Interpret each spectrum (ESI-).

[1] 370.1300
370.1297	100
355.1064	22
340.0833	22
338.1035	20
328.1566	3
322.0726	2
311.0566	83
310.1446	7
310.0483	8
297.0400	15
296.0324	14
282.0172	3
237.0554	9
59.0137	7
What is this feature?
Ion formula C20H20NO6-; adduct and structure open. (p = 1.00). CE 27.5.
Fragment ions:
370.1297 precursor
355.1064 C19H17NO6-•
340.0833 C18H14NO6-
338.1035 C19H16NO5-
311.0566 C17H11O6-
297.0400 C16H9O6-
237.0554 C15H9O3-
59.0137 C2H3O2-

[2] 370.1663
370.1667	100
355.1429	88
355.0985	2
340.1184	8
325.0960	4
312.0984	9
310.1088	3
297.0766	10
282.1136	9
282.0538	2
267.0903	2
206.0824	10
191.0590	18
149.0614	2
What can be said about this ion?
C21H24NO5-; most likely C21H25NO5 as [M-H]-. No structure assigned. (p = 1.00). CE 27.5.
Fragment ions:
370.1667 precursor
355.1429 C20H21NO5-•
340.1184 C19H18NO5-
297.0766 C17H13O5-
282.1136 C17H16NO3-
206.0824 C11H12NO3-
191.0590 C10H9NO3-•

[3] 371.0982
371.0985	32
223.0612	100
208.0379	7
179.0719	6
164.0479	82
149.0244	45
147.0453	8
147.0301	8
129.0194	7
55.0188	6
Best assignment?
C16H19O10-; most likely C16H20O10 as [M-H]-. No structure assigned. (p = 0.98). CE 27.5.
Fragment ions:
371.0985 precursor
223.0612 C11H11O5-
179.0719 C10H11O3-
164.0479 C9H8O3-•
149.0244 C8H5O3-
147.0453 C9H7O2-
147.0301 C5H7O5-
129.0194 C5H5O4-
55.0188 C3H3O-

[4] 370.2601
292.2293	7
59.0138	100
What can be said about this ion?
Ion formula C20H36NO5-; adduct and structure open. (p = 1.00). CE 27.5.
Fragment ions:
292.2293 C18H30NO2-
59.0138 C2H3O2-

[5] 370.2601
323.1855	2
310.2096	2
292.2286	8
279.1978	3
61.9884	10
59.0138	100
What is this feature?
Ion formula C20H36NO5-; adduct and structure open. (p = 1.00). CE 27.5.
Fragment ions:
292.2286 C18H30NO2-
59.0138 C2H3O2-

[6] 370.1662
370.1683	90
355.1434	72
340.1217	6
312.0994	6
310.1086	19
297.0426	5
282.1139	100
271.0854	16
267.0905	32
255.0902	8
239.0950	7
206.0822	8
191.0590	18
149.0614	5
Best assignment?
C21H24NO5-; most likely C21H25NO5 as [M-H]-. No structure assigned. (p = 0.96). CE 27.5.
Fragment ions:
370.1683 precursor
355.1434 C20H21NO5-•
310.1086 C18H16NO4-
282.1139 C17H16NO3-
271.0854 C15H13NO4-•
267.0905 C16H13NO3-•
206.0822 C11H12NO3-
191.0590 C10H9NO3-•
149.0614 C9H9O2-

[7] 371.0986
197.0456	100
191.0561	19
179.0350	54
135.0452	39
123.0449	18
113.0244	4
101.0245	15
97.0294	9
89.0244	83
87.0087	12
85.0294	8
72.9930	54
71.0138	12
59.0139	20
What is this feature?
C16H19O10-; most likely C16H20O10 as [M-H]-. No structure assigned. (p = 0.99). CE 27.5.
Fragment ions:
197.0456 C9H9O5-
191.0561 C7H11O6-
179.0350 C9H7O4-
135.0452 C8H7O2-
123.0449 C7H7O2-
113.0244 C5H5O3-
101.0245 C4H5O3-
97.0294 C5H5O2-
89.0244 C3H5O3-
87.0087 C3H3O3-
85.0294 C4H5O2-
72.9930 C2HO3-
71.0138 C3H3O2-
59.0139 C2H3O2-

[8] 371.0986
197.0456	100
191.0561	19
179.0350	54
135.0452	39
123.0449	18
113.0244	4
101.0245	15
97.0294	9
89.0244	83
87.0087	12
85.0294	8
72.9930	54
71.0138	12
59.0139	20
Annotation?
C16H19O10-; most likely C16H20O10 as [M-H]-. No structure assigned. (p = 0.99). CE 27.5.
Fragment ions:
197.0456 C9H9O5-
191.0561 C7H11O6-
179.0350 C9H7O4-
135.0452 C8H7O2-
123.0449 C7H7O2-
113.0244 C5H5O3-
101.0245 C4H5O3-
97.0294 C5H5O2-
89.0244 C3H5O3-
87.0087 C3H3O3-
85.0294 C4H5O2-
72.9930 C2HO3-
71.0138 C3H3O2-
59.0139 C2H3O2-

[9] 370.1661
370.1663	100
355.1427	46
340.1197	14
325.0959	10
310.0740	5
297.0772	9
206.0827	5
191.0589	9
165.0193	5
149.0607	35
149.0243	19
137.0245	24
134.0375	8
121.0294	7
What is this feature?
C21H24NO5-; most likely C21H25NO5 as [M-H]-. No structure assigned. (p = 0.99). CE 27.5.
Fragment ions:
370.1663 precursor
355.1427 C20H21NO5-•
340.1197 C19H18NO5-
297.0772 C17H13O5-
206.0827 C11H12NO3-
191.0589 C10H9NO3-•
165.0193 C8H5O4-
149.0607 C9H9O2-
149.0243 C8H5O3-
137.0245 C7H5O3-
134.0375 C8H6O2-•
121.0294 C7H5O2-

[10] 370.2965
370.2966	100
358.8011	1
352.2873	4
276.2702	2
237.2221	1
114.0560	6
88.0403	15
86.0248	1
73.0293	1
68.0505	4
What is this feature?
C21H40NO4-; most likely C21H41NO4 as [M-H]-. No structure assigned. (p = 0.99). CE 27.5.
Fragment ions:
370.2966 precursor
352.2873 C21H38NO3-
276.2702 C19H34N-
237.2221 C16H29O-
114.0560 C5H8NO2-
88.0403 C3H6NO2-
86.0248 C3H4NO2-
73.0293 C3H5O2-
68.0505 C4H6N-
Chance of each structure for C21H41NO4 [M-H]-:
CCCCCCCCCCCCCC=CC(O)C(CO)NC(C)C(=O)O (in silico), p=19%
something else, p=81%

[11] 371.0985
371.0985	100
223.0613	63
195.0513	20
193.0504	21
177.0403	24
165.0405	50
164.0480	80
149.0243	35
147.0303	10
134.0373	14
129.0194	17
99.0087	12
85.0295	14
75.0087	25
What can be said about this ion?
Ion formula C16H19O10-; adduct and structure open. (p = 1.00). CE 27.5.
Fragment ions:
371.0985 precursor
223.0613 C11H11O5-
195.0513 C6H11O7-
193.0504 C10H9O4-
177.0403 C6H9O6-
165.0405 C5H9O6-
164.0480 C9H8O3-•
149.0243 C8H5O3-
147.0303 C5H7O5-
134.0373 C8H6O2-•
129.0194 C5H5O4-
99.0087 C4H3O3-
85.0295 C4H5O2-
75.0087 C2H3O3-

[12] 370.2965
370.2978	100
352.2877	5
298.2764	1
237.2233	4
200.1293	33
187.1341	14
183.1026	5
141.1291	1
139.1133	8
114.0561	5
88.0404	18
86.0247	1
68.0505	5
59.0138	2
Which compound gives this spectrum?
C21H40NO4-; most likely C21H41NO4 as [M-H]-. No structure assigned. (p = 0.95). CE 27.5.
Fragment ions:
370.2978 precursor
298.2764 C18H36NO2-
237.2233 C16H29O-
200.1293 C10H18NO3-
187.1341 C10H19O3-
183.1026 C10H15O3-
141.1291 C9H17O-
139.1133 C9H15O-
114.0561 C5H8NO2-
88.0404 C3H6NO2-
86.0247 C3H4NO2-
68.0505 C4H6N-
59.0138 C2H3O2-
Chance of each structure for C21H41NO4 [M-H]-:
CCCCCCCCCCCCCC=CC(O)C(CO)NC(C)C(=O)O (in silico), p=5%
2-(12-hydroxyoctadecanoylamino)propanoic acid, CCCCCCC(O)CCCCCCCCCCC(=O)NC(C)C(=O)O, p=4%
something else, p=91%

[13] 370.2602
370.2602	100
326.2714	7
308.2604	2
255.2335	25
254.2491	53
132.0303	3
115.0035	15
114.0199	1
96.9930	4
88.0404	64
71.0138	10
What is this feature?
Ion formula C20H36NO5-; adduct and structure open. Class: Carboxylic acids and derivatives. (p = 1.00). CE 27.5.
Fragment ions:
370.2602 precursor
326.2714 C19H36NO3-
255.2335 C16H31O2-
254.2491 C16H32NO-
132.0303 C4H6NO4-
115.0035 C4H3O4-
96.9930 C4HO3-
88.0404 C3H6NO2-
71.0138 C3H3O2-

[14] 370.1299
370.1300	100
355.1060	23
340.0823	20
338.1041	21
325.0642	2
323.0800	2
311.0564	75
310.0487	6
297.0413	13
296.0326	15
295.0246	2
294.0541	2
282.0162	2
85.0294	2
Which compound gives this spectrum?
Ion formula C20H20NO6-; adduct and structure open. (p = 1.00). CE 27.5.
Fragment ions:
370.1300 precursor
355.1060 C19H17NO6-•
340.0823 C18H14NO6-
338.1041 C19H16NO5-
311.0564 C17H11O6-
297.0413 C16H9O6-

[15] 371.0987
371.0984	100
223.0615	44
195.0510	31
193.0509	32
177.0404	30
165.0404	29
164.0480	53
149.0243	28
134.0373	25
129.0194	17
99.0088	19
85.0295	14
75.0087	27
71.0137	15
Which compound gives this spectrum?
Ion formula C16H19O10-; adduct and structure open. (p = 1.00). CE 27.5.
Fragment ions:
371.0984 precursor
223.0615 C11H11O5-
195.0510 C6H11O7-
193.0509 C10H9O4-
177.0404 C6H9O6-
165.0404 C5H9O6-
164.0480 C9H8O3-•
149.0243 C8H5O3-
134.0373 C8H6O2-•
129.0194 C5H5O4-
99.0088 C4H3O3-
85.0295 C4H5O2-
75.0087 C2H3O3-
71.0137 C3H3O2-

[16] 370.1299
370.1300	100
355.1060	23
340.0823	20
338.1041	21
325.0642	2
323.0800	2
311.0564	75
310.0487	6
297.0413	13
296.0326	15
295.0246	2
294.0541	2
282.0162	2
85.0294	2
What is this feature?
Ion formula C20H20NO6-; adduct and structure open. (p = 1.00). CE 27.5.
Fragment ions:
370.1300 precursor
355.1060 C19H17NO6-•
340.0823 C18H14NO6-
338.1041 C19H16NO5-
311.0564 C17H11O6-
297.0413 C16H9O6-

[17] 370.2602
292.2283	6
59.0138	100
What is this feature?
Ion formula C20H36NO5-; adduct and structure open. (p = 1.00). CE 27.5.
Fragment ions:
292.2283 C18H30NO2-
59.0138 C2H3O2-

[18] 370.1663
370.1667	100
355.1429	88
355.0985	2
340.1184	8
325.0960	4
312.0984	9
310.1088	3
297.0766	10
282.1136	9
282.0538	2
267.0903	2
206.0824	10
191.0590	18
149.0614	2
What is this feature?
C21H24NO5-; most likely C21H25NO5 as [M-H]-. No structure assigned. (p = 1.00). CE 27.5.
Fragment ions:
370.1667 precursor
355.1429 C20H21NO5-•
340.1184 C19H18NO5-
297.0766 C17H13O5-
282.1136 C17H16NO3-
206.0824 C11H12NO3-
191.0590 C10H9NO3-•

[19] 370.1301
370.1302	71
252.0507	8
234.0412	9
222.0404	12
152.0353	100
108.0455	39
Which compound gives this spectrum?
Tentative composition C20H20NO6-. (p = 0.73). CE 27.5.
Fragment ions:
370.1302 precursor
252.0507 C11H10NO6-
234.0412 C11H8NO5-
222.0404 C10H8NO5-
152.0353 C7H6NO3-
108.0455 C6H6NO-

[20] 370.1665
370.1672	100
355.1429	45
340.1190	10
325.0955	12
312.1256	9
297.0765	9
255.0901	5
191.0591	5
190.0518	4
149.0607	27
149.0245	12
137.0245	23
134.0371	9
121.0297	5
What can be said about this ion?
C21H24NO5-; most likely C21H25NO5 as [M-H]-. No structure assigned. (p = 0.98). CE 27.5.
Fragment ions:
370.1672 precursor
355.1429 C20H21NO5-•
340.1190 C19H18NO5-
312.1256 C18H18NO4-
297.0765 C17H13O5-
255.0901 C15H13NO3-•
191.0591 C10H9NO3-•
190.0518 C10H8NO3-
149.0607 C9H9O2-
149.0245 C8H5O3-
137.0245 C7H5O3-
134.0371 C8H6O2-•
121.0297 C7H5O2-

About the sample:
Source given for the study: Coptis chinensis
Acquired on: Q Exactive
Dataset: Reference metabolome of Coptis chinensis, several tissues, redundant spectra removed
